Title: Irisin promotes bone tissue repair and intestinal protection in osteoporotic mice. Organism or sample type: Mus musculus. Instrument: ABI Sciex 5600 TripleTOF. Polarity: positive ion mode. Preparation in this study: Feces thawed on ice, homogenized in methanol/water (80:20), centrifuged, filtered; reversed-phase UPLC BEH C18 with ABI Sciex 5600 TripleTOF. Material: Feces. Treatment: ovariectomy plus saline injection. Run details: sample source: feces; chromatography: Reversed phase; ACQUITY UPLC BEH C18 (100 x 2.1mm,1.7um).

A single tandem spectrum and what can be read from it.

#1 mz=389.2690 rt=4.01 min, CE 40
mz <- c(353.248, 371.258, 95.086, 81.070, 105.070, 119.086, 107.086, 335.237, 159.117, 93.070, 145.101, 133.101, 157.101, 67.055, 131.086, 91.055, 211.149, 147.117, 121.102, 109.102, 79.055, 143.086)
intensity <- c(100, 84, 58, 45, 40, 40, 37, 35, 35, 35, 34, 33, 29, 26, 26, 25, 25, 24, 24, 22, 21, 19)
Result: Level 3: C24H36O4 | [M+H]+ | CC(CCC(=O)O)C1CCC2C3C(=O)CC4CC(=O)CCC4(C)C3CCC12C or isomer.
Peak assignments: 81.070 C6H9+; 93.070 C7H9+; 95.086 C7H11+; 105.070 C8H9+; 107.086 C8H11+; 109.102 C8H13+; 119.086 C9H11+; 121.102 C9H13+; 131.086 C10H11+; 133.101 C10H13+; 143.086 C11H11+; 145.101 C11H13+; 147.117 C11H15+; 157.101 C12H13+; 159.117 C12H15+; 211.149 C16H19+; 335.237 C24H31O+ (loss of 3 H2O); 353.248 C24H33O2+ (loss of 2 H2O); 371.258 C24H35O3+ (loss of H2O)
